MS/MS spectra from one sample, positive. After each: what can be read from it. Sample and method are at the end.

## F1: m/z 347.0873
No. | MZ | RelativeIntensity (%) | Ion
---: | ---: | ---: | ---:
1 | 311.0672 | 43 | 
2 | 301.0820 | 22 | C15H13N2O5+ (loss of CH2O2)
3 | 284.0563 | 21 | 
4 | 283.0721 | 37 | 
5 | 273.0871 | 22 | C14H13N2O4+ (loss of C2H2O3)
6 | 266.0438 | 11 | C15H8NO4+ (loss of CH7NO3)
7 | 257.0917 | 11 | C14H13N2O3+ (loss of C2H2O4)
8 | 256.0615 | 19 | 
9 | 255.0766 | 100 | C14H11N2O3+ (loss of C2H4O4)
10 | 245.0923 | 66 | C13H13N2O3+ (loss of C3H2O4)
11 | 204.0650 | 14 | C11H10NO3+ (loss of C5H5NO4)
12 | 180.0657 | 54 | C9H10NO3+ (loss of C7H5NO4)
13 | 137.0595 | 44 | C8H9O2+
14 | 123.0439 | 11 | C7H7O2+
Likely formula C16H14N2O7 ([M+H]+, ion C16H15N2O7+). Estimated probability 0.95. Retention 67 s.

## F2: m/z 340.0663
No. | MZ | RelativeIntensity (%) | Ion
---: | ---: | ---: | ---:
1 | 208.0160 | 2 | 
2 | 192.0292 | 26 | C9H6NO4+ (loss of C5H8O5)
3 | 188.7806 | 3 | 
4 | 178.0864 | 42 | C10H12NO2+ (loss of C4H2O7)
5 | 178.0502 | 3 | 
6 | 176.0342 | 4 | C9H6NO3+ (loss of C5H8O6)
7 | 165.0420 | 100 | C8H7NO3+•
8 | 164.0342 | 93 | C8H6NO3+ (loss of C6H8O6)
9 | 95.0126 | 6 | C5H3O2+
Ion formula probably C14H14NO9+. Estimated probability 0.58. Retention 68 s.

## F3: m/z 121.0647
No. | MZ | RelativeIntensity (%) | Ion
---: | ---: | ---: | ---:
1 | 121.0648 | 8 | precursor
2 | 105.0447 | 5 | 
3 | 103.0541 | 49 | C8H7+ (loss of H2O)
4 | 102.0464 | 2 | 
5 | 95.0490 | 100 | C6H7O+ (loss of C2H2)
6 | 93.0698 | 15 | C7H9+ (loss of CO)
7 | 91.0541 | 45 | C7H7+ (loss of CH2O)
8 | 77.0384 | 9 | C6H5+ (loss of C2H4O)
9 | 65.0385 | 3 | 
10 | 53.0385 | 9 | C4H5+ (loss of C4H4O)
11 | 51.0229 | 4 | C4H3+ (loss of C4H6O)
Composition C8H9O+; not identified further. Estimated probability 1.00. Retention 69 s.

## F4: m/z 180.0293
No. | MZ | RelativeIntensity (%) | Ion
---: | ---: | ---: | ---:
1 | 180.0288 | 3 | precursor
2 | 162.0181 | 3 | 
3 | 152.0341 | 9 | C7H6NO3+ (loss of CO)
4 | 128.9867 | 2 | 
5 | 124.0392 | 100 | C6H6NO2+ (loss of C2O2)
6 | 121.0647 | 3 | 
7 | 106.0287 | 3 | 
8 | 96.0441 | 38 | C5H6NO+ (loss of C3O3)
9 | 83.0125 | 6 | C4H3O2+ (loss of C4H3NO2)
10 | 82.0283 | 2 | 
11 | 78.0334 | 4 | 
12 | 69.0332 | 3 | 
13 | 68.0492 | 12 | 
14 | 55.0177 | 5 | C3H3O+ (loss of C5H3NO3)
Composition C8H6NO4+; not identified further. Estimated probability 1.00. Retention 69 s.

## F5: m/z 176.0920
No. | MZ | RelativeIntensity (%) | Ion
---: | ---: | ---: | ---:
1 | 105.0185 | 2 | 
2 | 99.0447 | 3 | 
3 | 90.0554 | 6 | C3H8NO2+ (loss of C4H6O2)
4 | 88.0761 | 9 | C4H10NO+ (loss of C3H4O3)
5 | 88.0396 | 25 | C3H6NO2+ (loss of C4H8O2)
6 | 87.0080 | 14 | C3H3O3+ (loss of C4H11NO)
7 | 71.0494 | 100 | C4H7O+ (loss of C3H7NO3)
8 | 70.0653 | 61 | C4H8N+ (loss of C3H6O4)
9 | 70.0289 | 13 | C3H4NO+ (loss of C4H10O3)
10 | 68.9974 | 3 | 
11 | 60.0445 | 2 | 
Composition C7H14NO4+; not identified further. Estimated probability 1.00. Retention 70 s.

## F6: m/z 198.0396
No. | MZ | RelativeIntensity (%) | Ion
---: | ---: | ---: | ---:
1 | 152.0344 | 28 | C7H6NO3+ (loss of CH2O2)
2 | 126.0550 | 8 | C6H8NO2+ (loss of C2O3)
3 | 125.0235 | 7 | C6H5O3+ (loss of C2H3NO2)
4 | 124.0753 | 6 | 
5 | 124.0393 | 96 | C6H6NO2+ (loss of C2H2O3)
6 | 121.0648 | 15 | 
7 | 108.0442 | 10 | C6H6NO+ (loss of C2H2O4)
8 | 97.0283 | 10 | C5H5O2+ (loss of C3H3NO3)
9 | 96.0443 | 100 | C5H6NO+ (loss of C3H2O4)
10 | 82.0286 | 7 | C4H4NO+ (loss of C4H4O4)
11 | 81.0334 | 7 | C5H5O+ (loss of C3H3NO4)
12 | 80.0493 | 11 | C5H6N+ (loss of C3H2O5)
13 | 68.0493 | 13 | C4H6N+ (loss of C4H2O5)
14 | 53.9389 | 13 | 
Likely formula C8H7NO5 ([M+H]+, ion C8H8NO5+). Estimated probability 0.92. Retention 70 s.

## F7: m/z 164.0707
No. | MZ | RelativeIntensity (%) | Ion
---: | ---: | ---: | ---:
1 | 164.0704 | 100 | precursor
2 | 149.0470 | 18 | C8H7NO2+•
3 | 147.0440 | 7 | C9H7O2+ (loss of NH3)
4 | 137.0596 | 39 | C8H9O2+ (loss of HCN)
5 | 136.0391 | 14 | C7H6NO2+ (loss of C2H4)
6 | 119.0489 | 12 | C8H7O+ (loss of CH3NO)
7 | 118.0649 | 9 | C8H8N+ (loss of CH2O2)
8 | 109.0645 | 8 | C7H9O+ (loss of C2HNO)
9 | 91.0539 | 30 | C7H7+ (loss of C2H3NO2)
10 | 81.0695 | 4 | C6H9+ (loss of C3HNO2)
11 | 72.9368 | 4 | 
12 | 68.0128 | 4 | C3H2NO+ (loss of C6H8O)
13 | 63.0226 | 4 | C5H3+ (loss of C4H7NO2)
14 | 55.9342 | 6 | 
Composition C9H10NO2+; not identified further. Estimated probability 0.99. Retention 70 s.

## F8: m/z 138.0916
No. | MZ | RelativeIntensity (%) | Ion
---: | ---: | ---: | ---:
1 | 121.0648 | 100 | C8H9O+ (loss of NH3)
2 | 105.0447 | 2 | 
3 | 103.0541 | 84 | C8H7+ (loss of H2O + NH3)
4 | 95.0490 | 71 | C6H7O+ (loss of C2H5N)
5 | 93.0698 | 72 | C7H9+ (loss of CH3NO)
6 | 91.0541 | 76 | C7H7+ (loss of CH5NO)
7 | 77.0384 | 18 | C6H5+ (loss of C2H7NO)
8 | 55.9343 | 23 | 
9 | 55.0178 | 3 | 
10 | 53.0385 | 6 | C4H5+ (loss of C4H7NO)
Composition C8H12NO+; not identified further. Class: Benzene and substituted derivatives. Estimated probability 1.00. Retention 71 s.

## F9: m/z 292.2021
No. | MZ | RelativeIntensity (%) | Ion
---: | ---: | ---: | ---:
1 | 204.1018 | 45 | C12H14NO2+ (loss of C4H12N2)
2 | 147.0439 | 100 | C9H7O2+ (loss of C7H19N3)
3 | 146.1651 | 2 | 
4 | 129.1384 | 5 | C7H17N2+ (loss of C9H9NO2)
5 | 119.0490 | 6 | C8H7O+ (loss of C8H19N3O)
6 | 112.1118 | 5 | C7H14N+ (loss of C9H12N2O2)
7 | 100.0754 | 2 | 
8 | 72.0806 | 67 | C4H10N+
Likely formula C16H25N3O2 ([M+H]+, ion C16H26N3O2+). Estimated probability 0.97. Retention 72 s.
Possible structures for C16H25N3O2 [M+H]+ (probability): NCCCCNCCCNC(=O)C=Cc1ccc(O)cc1 (in silico): 19% | p-Coumaroyl spermidine, NCCCNCCCCNC(=O)C=Cc1ccc(O)cc1: 13% | not listed: 68%

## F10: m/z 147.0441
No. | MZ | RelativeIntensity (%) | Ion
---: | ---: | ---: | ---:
1 | 119.0489 | 29 | C8H7O+ (loss of CO)
2 | 91.0539 | 100 | C7H7+ (loss of C2O2)
3 | 73.0838 | 3 | 
4 | 72.0805 | 3 | 
5 | 69.9337 | 2 | 
6 | 65.0383 | 18 | C5H5+ (loss of C4H2O2)
7 | 64.9270 | 2 | 
Composition C9H7O2+; not identified further. Estimated probability 1.00. Retention 73 s.

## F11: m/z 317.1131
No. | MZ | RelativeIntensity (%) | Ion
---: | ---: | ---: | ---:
1 | 190.0499 | 23 | C10H8NO3+ (loss of C6H9NO2)
2 | 178.0500 | 36 | C9H8NO3+ (loss of C7H9NO2)
3 | 164.0341 | 100 | C8H6NO3+ (loss of C8H11NO2)
4 | 162.0548 | 2 | 
5 | 161.0707 | 2 | 
6 | 152.0704 | 19 | C8H10NO2+ (loss of C8H7NO3)
7 | 135.0441 | 8 | C8H7O2+ (loss of C8H10N2O3)
8 | 123.0438 | 25 | C7H7O2+ (loss of C9H10N2O3)
9 | 107.0490 | 3 | 
Ion formula probably C16H17N2O5+. Estimated probability 0.83. Retention 73 s.

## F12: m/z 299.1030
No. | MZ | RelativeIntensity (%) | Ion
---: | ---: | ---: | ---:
1 | 299.1034 | 6 | precursor
2 | 282.0778 | 5 | 
3 | 270.0768 | 5 | 
4 | 236.0717 | 10 | 
5 | 189.0662 | 5 | C10H9N2O2+ (loss of C6H6O2)
6 | 177.0661 | 14 | C9H9N2O2+ (loss of C7H6O2)
7 | 163.0501 | 100 | C8H7N2O2+ (loss of C8H8O2)
8 | 152.0707 | 8 | C8H10NO2+ (loss of C8H5NO2)
9 | 151.0627 | 4 | 
10 | 148.0392 | 27 | C8H6NO2+ (loss of C8H9NO2)
11 | 135.0551 | 41 | C7H7N2O+ (loss of C9H8O3)
12 | 132.0442 | 5 | C8H6NO+ (loss of C8H9NO3)
13 | 123.0438 | 13 | C7H7O2+ (loss of C9H8N2O2)
14 | 120.0443 | 3 | 
Ion formula probably C16H15N2O4+. Estimated probability 0.66. Retention 73 s.

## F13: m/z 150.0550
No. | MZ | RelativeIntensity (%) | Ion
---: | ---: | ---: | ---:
1 | 150.0550 | 16 | precursor
2 | 122.0599 | 100 | C7H8NO+ (loss of CO)
3 | 95.0489 | 2 | 
4 | 94.0649 | 52 | C6H8N+ (loss of C2O2)
5 | 67.0540 | 3 | 
Composition C8H8NO2+; not identified further. Class: Pyridines and derivatives. Estimated probability 1.00. Retention 74 s.

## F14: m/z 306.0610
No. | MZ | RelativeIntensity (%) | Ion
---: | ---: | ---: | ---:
1 | 230.0448 | 10 | C12H8NO4+ (loss of C2H4O3)
2 | 218.0451 | 24 | C11H8NO4+ (loss of C3H4O3)
3 | 216.0659 | 10 | C12H10NO3+ (loss of C2H2O4)
4 | 214.0502 | 14 | C12H8NO3+ (loss of C2H4O4)
5 | 206.0450 | 11 | C10H8NO4+ (loss of C4H4O3)
6 | 198.0547 | 9 | C12H8NO2+ (loss of C2H4O5)
7 | 190.0498 | 100 | C10H8NO3+ (loss of C4H4O4)
8 | 188.0707 | 9 | C11H10NO2+ (loss of C3H2O5)
9 | 188.0342 | 40 | C10H6NO3+ (loss of C4H6O4)
10 | 176.0342 | 11 | C9H6NO3+ (loss of C5H6O4)
11 | 174.0551 | 8 | C10H8NO2+ (loss of C4H4O5)
12 | 164.0340 | 9 | C8H6NO3+ (loss of C6H6O4)
13 | 162.0549 | 9 | C9H8NO2+ (loss of C5H4O5)
14 | 149.0471 | 8 | 
Ion formula probably C14H12NO7+. Estimated probability 0.54. Retention 75 s.

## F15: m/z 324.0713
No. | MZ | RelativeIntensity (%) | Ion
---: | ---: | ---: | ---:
1 | 262.0706 | 33 | C13H12NO5+ (loss of CH2O3)
2 | 218.0447 | 54 | C11H8NO4+ (loss of C3H6O4)
3 | 216.0655 | 26 | C12H10NO3+ (loss of C2H4O5)
4 | 206.0446 | 61 | C10H8NO4+ (loss of C4H6O4)
5 | 190.0497 | 100 | C10H8NO3+ (loss of C4H6O5)
6 | 188.0704 | 22 | C11H10NO2+ (loss of C3H4O6)
7 | 188.0340 | 37 | C10H6NO3+ (loss of C4H8O5)
8 | 178.0498 | 32 | C9H8NO3+ (loss of C5H6O5)
9 | 177.0401 | 28 | 
10 | 176.0342 | 43 | C9H6NO3+ (loss of C5H8O5)
11 | 174.0552 | 20 | C10H8NO2+ (loss of C4H6O6)
12 | 150.0548 | 46 | C8H8NO2+ (loss of C6H6O6)
13 | 149.0471 | 96 | C8H7NO2+•
14 | 132.0444 | 30 | C8H6NO+ (loss of C6H8O7)
Likely formula C14H13NO8 ([M+H]+, ion C14H14NO8+). Estimated probability 0.73. Retention 75 s.

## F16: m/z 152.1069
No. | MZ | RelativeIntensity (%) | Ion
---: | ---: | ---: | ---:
1 | 124.0755 | 100 | C7H10NO+ (loss of C2H4)
2 | 123.0439 | 55 | 
3 | 121.0646 | 20 | C8H9O+ (loss of CH5N)
4 | 107.0489 | 17 | C7H7O+ (loss of C2H7N)
5 | 106.0649 | 44 | C7H8N+ (loss of C2H6O)
6 | 96.0805 | 26 | C6H10N+ (loss of C3H4O)
7 | 95.0489 | 66 | C6H7O+ (loss of C3H7N)
8 | 94.0649 | 11 | C6H8N+ (loss of C3H6O)
9 | 93.0696 | 10 | C7H9+ (loss of C2H5NO)
10 | 82.0649 | 24 | C5H8N+ (loss of C4H6O)
11 | 80.0492 | 10 | C5H6N+ (loss of C4H8O)
12 | 79.0539 | 29 | C6H7+ (loss of C3H7NO)
13 | 67.0540 | 30 | C5H7+ (loss of C4H7NO)
14 | 55.0177 | 11 | C3H3O+ (loss of C6H11N)
Likely formula C9H13NO ([M+H]+, ion C9H14NO+). Estimated probability 0.96. Retention 78 s.
Possible structures for C9H13NO [M+H]+ (probability): N-Methyltyramine, CNCCc1ccc(O)cc1: 20% | not listed: 80%

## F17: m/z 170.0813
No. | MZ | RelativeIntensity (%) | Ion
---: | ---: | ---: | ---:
1 | 128.9507 | 12 | 
2 | 124.0755 | 19 | C7H10NO+ (loss of CH2O2)
3 | 118.9629 | 8 | 
4 | 105.9549 | 14 | 
5 | 96.0805 | 90 | C6H10N+ (loss of C2H2O3)
6 | 93.0570 | 23 | C6H7N+•
7 | 92.0491 | 12 | C6H6N+ (loss of C2H6O3)
8 | 87.9441 | 9 | 
9 | 84.0441 | 100 | C4H6NO+ (loss of C4H6O2)
10 | 72.9368 | 14 | 
11 | 69.9337 | 17 | 
12 | 68.0492 | 17 | C4H6N+ (loss of C4H6O3)
13 | 56.0493 | 53 | C3H6N+ (loss of C5H6O3)
14 | 55.9342 | 37 | 
Composition C8H12NO3+; not identified further. Estimated probability 0.99. Retention 79 s.
Possible structures for C8H11NO3 [M+H]+ (probability): prop-2-enyl (2S)-5-oxopyrrolidine-2-carboxylate, C=CCOC(=O)C1CCC(=O)N1: 10% | 1-cyclopropyl-5-oxopyrrolidine-2-carboxylic acid, O=C(O)C1CCC(=O)N1C1CC1: 8% | not listed: 82%

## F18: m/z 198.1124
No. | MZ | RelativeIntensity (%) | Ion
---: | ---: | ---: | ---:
1 | 166.0332 | 6 | 
2 | 152.0715 | 21 | 
3 | 134.0608 | 5 | 
4 | 124.0763 | 71 | C7H10NO+ (loss of C3H6O2)
5 | 123.0447 | 100 | C7H7O2+ (loss of C3H9NO)
6 | 110.0605 | 5 | C6H8NO+ (loss of C4H8O2)
7 | 107.0494 | 4 | C7H7O+ (loss of C3H9NO2)
8 | 106.0655 | 18 | C7H8N+ (loss of C3H8O3)
9 | 96.0812 | 7 | C6H10N+ (loss of C4H6O3)
10 | 95.0496 | 16 | C6H7O+ (loss of C4H9NO2)
11 | 82.0654 | 22 | C5H8N+ (loss of C5H8O3)
12 | 79.0544 | 6 | C6H7+ (loss of C4H9NO3)
13 | 67.0544 | 5 | C5H7+ (loss of C5H9NO3)
14 | 53.9393 | 22 | 
Likely formula C10H15NO3 ([M+H]+, ion C10H16NO3+). Estimated probability 0.98. Retention 80 s.

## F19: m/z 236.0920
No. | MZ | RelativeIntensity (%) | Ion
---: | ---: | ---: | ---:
1 | 236.0919 | 11 | precursor
2 | 218.0812 | 100 | C12H12NO3+ (loss of H2O)
3 | 190.0862 | 14 | C11H12NO2+ (loss of CH2O2)
4 | 162.0549 | 14 | C9H8NO2+ (loss of C3H6O2)
5 | 144.0807 | 2 | 
6 | 137.0596 | 3 | 
7 | 134.0601 | 2 | 
Likely formula C12H13NO4 ([M+H]+, ion C12H14NO4+). Estimated probability 0.79. Retention 80 s.

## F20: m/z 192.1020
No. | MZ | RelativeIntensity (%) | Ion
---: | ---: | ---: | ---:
1 | 192.1019 | 29 | precursor
2 | 190.0862 | 15 | 
3 | 177.0785 | 41 | C10H11NO2+•
4 | 176.0706 | 72 | C10H10NO2+ (loss of CH4)
5 | 175.0992 | 5 | 
6 | 174.0914 | 44 | C11H12NO+ (loss of H2O)
7 | 164.1069 | 8 | C10H14NO+ (loss of CO)
8 | 151.0751 | 7 | C9H11O2+ (loss of C2H3N)
9 | 149.0596 | 5 | C9H9O2+ (loss of C2H5N)
10 | 146.0963 | 100 | C10H12N+ (loss of CH2O2)
11 | 131.0728 | 11 | C9H9N+•
12 | 131.0490 | 5 | C9H7O+ (loss of C2H7NO)
13 | 121.0646 | 8 | C8H9O+ (loss of C3H5NO)
14 | 103.0540 | 10 | C8H7+ (loss of C3H7NO2)
Composition C11H14NO2+; not identified further. Estimated probability 0.98. Retention 81 s.

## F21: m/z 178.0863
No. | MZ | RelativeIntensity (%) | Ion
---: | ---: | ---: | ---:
1 | 178.0862 | 100 | precursor
2 | 163.0627 | 12 | C9H9NO2+•
3 | 150.0913 | 2 | C9H12NO+ (loss of CO)
4 | 143.0491 | 4 | C10H7O+ (loss of H2O + NH3)
5 | 137.0596 | 12 | C8H9O2+ (loss of C2H3N)
6 | 135.0440 | 17 | C8H7O2+ (loss of C2H5N)
7 | 132.0807 | 2 | C9H10N+ (loss of CH2O2)
8 | 115.0541 | 3 | C9H7+ (loss of CH5NO2)
9 | 109.0646 | 6 | C7H9O+ (loss of C3H3NO)
10 | 105.0697 | 2 | C8H9+ (loss of C2H3NO2)
11 | 91.0541 | 3 | C7H7+ (loss of C3H5NO2)
12 | 81.0697 | 4 | C6H9+ (loss of C4H3NO2)
13 | 79.0541 | 2 | C6H7+ (loss of C4H5NO2)
14 | 68.0493 | 6 | C4H6N+ (loss of C6H6O2)
Composition C10H12NO2+; not identified further. Estimated probability 1.00. Retention 82 s.

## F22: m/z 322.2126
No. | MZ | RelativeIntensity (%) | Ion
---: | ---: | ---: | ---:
1 | 234.1125 | 31 | C13H16NO3+ (loss of C4H12N2)
2 | 185.8328 | 2 | 
3 | 177.0546 | 100 | C10H9O3+ (loss of C7H19N3)
4 | 173.0401 | 45 | 
5 | 172.0368 | 51 | 
6 | 146.1646 | 6 | C7H20N3+ (loss of C10H8O3)
7 | 145.0282 | 37 | C9H5O2+ (loss of C8H23N3O)
8 | 129.1381 | 7 | C7H17N2+ (loss of C10H11NO3)
9 | 117.0335 | 4 | C8H5O+
10 | 112.1115 | 5 | C7H14N+
11 | 100.0754 | 3 | 
12 | 85.9846 | 2 | 
13 | 72.0804 | 54 | C4H10N+
14 | 69.0885 | 2 | 
Likely formula C17H27N3O3 ([M+H]+, ion C17H28N3O3+). Estimated probability 0.92. Retention 84 s.
Possible structures for C17H27N3O3 [M+H]+ (probability): COc1cc(C=CC(=O)NCCCNCCCCN)ccc1O (in silico): 18% | COc1cc(C=CC(=O)NCCCCNCCCN)ccc1O: 16% | not listed: 66%

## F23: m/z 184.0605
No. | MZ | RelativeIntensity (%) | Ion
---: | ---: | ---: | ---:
1 | 138.0549 | 100 | C7H8NO2+ (loss of CH2O2)
2 | 114.9654 | 6 | 
3 | 113.9633 | 8 | 
4 | 112.0756 | 2 | 
5 | 110.0598 | 12 | C6H8NO+ (loss of C2H2O3)
6 | 109.0282 | 19 | C6H5O2+ (loss of C2H5NO2)
7 | 90.9475 | 6 | 
8 | 82.0649 | 4 | C5H8N+ (loss of C3H2O4)
9 | 73.9373 | 5 | 
10 | 72.9368 | 11 | 
11 | 67.0543 | 3 | 
12 | 56.9420 | 5 | 
13 | 55.9344 | 3 | 
14 | 53.0384 | 5 | C4H5+ (loss of C4H5NO4)
Composition C8H10NO4+; not identified further. Estimated probability 1.00. Retention 85 s.
Possible structures for C8H9NO4 [M+H]+ (probability): 2-(4-methyl-2,6-dioxo-3H-pyridin-1-yl)acetic acid, CC1=CC(=O)N(CC(=O)O)C(=O)C1: 14% | not listed: 86%

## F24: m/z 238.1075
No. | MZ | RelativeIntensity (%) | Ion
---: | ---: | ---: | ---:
1 | 193.0853 | 4 | 
2 | 192.1018 | 100 | C11H14NO2+ (loss of CH2O2)
3 | 177.0785 | 16 | C10H11NO2+•
4 | 175.0754 | 18 | C11H11O2+ (loss of CH5NO2)
5 | 160.0754 | 3 | 
6 | 160.0517 | 2 | 
7 | 151.0752 | 46 | C9H11O2+ (loss of C3H5NO2)
8 | 145.0646 | 3 | C10H9O+ (loss of C2H7NO3)
9 | 143.0491 | 10 | 
10 | 119.0489 | 11 | 
11 | 117.0695 | 5 | C9H9+ (loss of C3H7NO4)
12 | 115.0541 | 4 | C9H7+ (loss of C3H9NO4)
13 | 95.0488 | 4 | C6H7O+ (loss of C6H9NO3)
14 | 91.0539 | 17 | C7H7+ (loss of C5H9NO4)
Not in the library, but it fragments like 3-Methyl-L-phenylalanine (Cc1cccc(CC(N)C(=O)O)c1) offset by +58.0055 = +C2H2O2. Formula C12H15NO4, [M+H]+. Treat the relationship as a lead only. Retention 86 s.

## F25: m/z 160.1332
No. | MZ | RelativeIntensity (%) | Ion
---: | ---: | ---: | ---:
1 | 114.1275 | 100 | C7H16N+ (loss of CH2O2)
2 | 113.9634 | 15 | 
3 | 90.9474 | 15 | 
4 | 86.0961 | 4 | 
5 | 85.0883 | 17 | 
6 | 84.0805 | 4 | C5H10N+ (loss of C3H8O2)
7 | 73.9373 | 3 | 
8 | 72.9368 | 34 | 
9 | 72.0804 | 4 | C4H10N+ (loss of C4H8O2)
10 | 69.0696 | 15 | C5H9+ (loss of C3H9NO2)
11 | 58.0649 | 21 | C3H8N+ (loss of C5H10O2)
12 | 56.9420 | 12 | 
13 | 56.9346 | 11 | 
14 | 55.9342 | 20 | 
Composition C8H18NO2+; not identified further. Class: Carboxylic acids and derivatives. Estimated probability 1.00. Retention 87 s.

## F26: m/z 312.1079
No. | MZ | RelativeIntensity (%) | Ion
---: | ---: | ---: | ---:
1 | 150.0550 | 100 | C8H8NO2+ (loss of C6H10O5)
2 | 132.0445 | 22 | C8H6NO+ (loss of C6H12O6)
3 | 97.0284 | 4 | C5H5O2+
4 | 85.0282 | 12 | C4H5O2+
5 | 69.0334 | 2 | 
Likely formula C14H17NO7 ([M+H]+, ion C14H18NO7+). Estimated probability 0.89. Retention 91 s.

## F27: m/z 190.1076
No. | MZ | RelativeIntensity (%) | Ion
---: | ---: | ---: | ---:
1 | 130.9661 | 4 | 
2 | 115.9697 | 3 | 
3 | 102.0911 | 22 | C5H12NO+ (loss of C3H4O3)
4 | 95.0488 | 2 | 
5 | 90.9474 | 3 | 
6 | 85.0645 | 100 | C5H9O+ (loss of C3H7NO3)
7 | 84.0806 | 49 | C5H10N+ (loss of C3H6O4)
8 | 72.9370 | 2 | 
9 | 67.0540 | 31 | C5H7+ (loss of C3H9NO4)
10 | 60.0443 | 5 | C2H6NO+ (loss of C6H10O3)
11 | 57.0697 | 14 | C4H9+ (loss of C4H7NO4)
12 | 56.0493 | 4 | 
Composition C8H16NO4+; not identified further. Estimated probability 1.00. Retention 93 s.

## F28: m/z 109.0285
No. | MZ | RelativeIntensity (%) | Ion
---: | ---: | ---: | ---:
1 | 88.9521 | 10 | 
2 | 81.0698 | 5 | 
3 | 81.0332 | 78 | C5H5O+ (loss of CO)
4 | 79.0539 | 8 | 
5 | 72.9371 | 5 | 
6 | 70.9415 | 12 | 
7 | 67.0540 | 26 | 
8 | 55.0540 | 6 | 
9 | 53.0384 | 100 | C4H5+ (loss of C2O2)
10 | 53.0023 | 4 | 
11 | 51.0230 | 7 | C4H3+ (loss of C2H2O2)
Composition C6H5O2+; not identified further. Estimated probability 1.00. Retention 93 s.
Possible structures (probability): 5-Hydroxymethyl-2-furancarboxaldehyde, O=Cc1ccc(CO)o1 as [M+H-H2O]+: 21% | 1,4-benzoquinone, O=C1C=CC(=O)C=C1 as [M+H]+: 4% | not listed: 75%

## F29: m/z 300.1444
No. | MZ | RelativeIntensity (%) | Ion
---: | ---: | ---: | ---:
1 | 137.0596 | 100 | C8H9O2+ (loss of C6H13NO4)
2 | 119.0489 | 4 | 
3 | 91.0540 | 8 | C7H7+
4 | 85.0282 | 2 | 
5 | 75.0438 | 29 | C3H7O2+
6 | 73.0282 | 4 | 
7 | 57.0333 | 11 | C3H5O+
Composition C14H22NO6+; not identified further. Estimated probability 1.00. Retention 99 s.

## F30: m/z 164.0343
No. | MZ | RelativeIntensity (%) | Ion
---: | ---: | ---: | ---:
1 | 164.0343 | 6 | precursor
2 | 136.0757 | 21 | 
3 | 136.0393 | 37 | C7H6NO2+ (loss of CO)
4 | 126.0547 | 5 | 
5 | 118.9672 | 5 | 
6 | 108.0442 | 37 | C6H6NO+ (loss of C2O2)
7 | 90.9475 | 16 | 
8 | 80.0494 | 7 | C5H6N+ (loss of C3O3)
9 | 72.9369 | 18 | 
10 | 71.9291 | 4 | 
11 | 68.0129 | 100 | C3H2NO+ (loss of C5H4O2)
12 | 67.0177 | 16 | C4H3O+ (loss of C4H3NO2)
13 | 55.9343 | 31 | 
14 | 53.0384 | 4 | 
Composition C8H6NO3+; not identified further. Estimated probability 0.92. Retention 101 s.

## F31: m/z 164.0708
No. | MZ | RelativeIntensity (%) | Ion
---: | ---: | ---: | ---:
1 | 136.0756 | 14 | C8H10NO+ (loss of CO)
2 | 136.0391 | 37 | C7H6NO2+ (loss of C2H4)
3 | 108.0808 | 4 | 
4 | 108.0442 | 35 | C6H6NO+ (loss of C3H4O)
5 | 100.9567 | 3 | 
6 | 90.9474 | 16 | 
7 | 81.0333 | 5 | C5H5O+ (loss of C4H5NO)
8 | 80.0492 | 6 | C5H6N+ (loss of C4H4O2)
9 | 72.9369 | 21 | 
10 | 71.9289 | 3 | 
11 | 68.0128 | 100 | C3H2NO+ (loss of C6H8O)
12 | 67.0176 | 17 | C4H3O+ (loss of C5H7NO)
13 | 55.9342 | 34 | 
14 | 53.0384 | 5 | C4H5+ (loss of C5H5NO2)
Composition C9H10NO2+; not identified further. Estimated probability 0.98. Retention 101 s.

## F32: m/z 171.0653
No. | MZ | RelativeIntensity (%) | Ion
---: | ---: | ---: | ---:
1 | 139.0389 | 9 | C7H7O3+ (loss of CH4O)
2 | 111.0438 | 100 | C6H7O2+ (loss of C2H4O2)
3 | 100.1118 | 12 | 
4 | 89.0706 | 7 | 
5 | 88.9520 | 7 | 
6 | 83.0851 | 8 | C6H11+ (loss of C2O4)
7 | 83.0489 | 19 | C5H7O+ (loss of C3H4O3)
8 | 81.0332 | 10 | C5H5O+ (loss of C3H6O3)
9 | 72.0441 | 41 | 
10 | 70.9416 | 9 | 
11 | 68.9968 | 20 | C3HO2+ (loss of C5H10O2)
12 | 65.0383 | 64 | C5H5+ (loss of C3H6O4)
13 | 55.0540 | 30 | C4H7+ (loss of C4H4O4)
14 | 53.9389 | 19 | 
Likely formula C8H10O4 ([M+H]+, ion C8H11O4+). Estimated probability 0.99. Retention 105 s.

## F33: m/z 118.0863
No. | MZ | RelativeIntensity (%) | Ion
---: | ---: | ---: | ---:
1 | 118.0868 | 32 | precursor
2 | 94.9439 | 3 | 
3 | 76.9332 | 6 | 
4 | 59.9304 | 3 | 
5 | 59.0731 | 62 | 
6 | 58.0653 | 100 | C3H8N+ (loss of C2H4O2)
Composition C5H12NO2+; not identified further. Class: Carboxylic acids and derivatives. Estimated probability 1.00. Retention 107 s.

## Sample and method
Organism: Piper
Acquired on: Orbitrap ID-X
Study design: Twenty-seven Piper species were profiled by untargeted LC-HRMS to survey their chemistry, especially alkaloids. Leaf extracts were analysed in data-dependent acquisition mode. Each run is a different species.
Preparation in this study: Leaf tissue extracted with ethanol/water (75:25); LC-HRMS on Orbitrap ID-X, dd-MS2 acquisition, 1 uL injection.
Extract: ethanol/water 75:25
Method: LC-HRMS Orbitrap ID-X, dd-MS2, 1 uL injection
Material: leaf
Title: Piper Plants LC-HRMS Screening
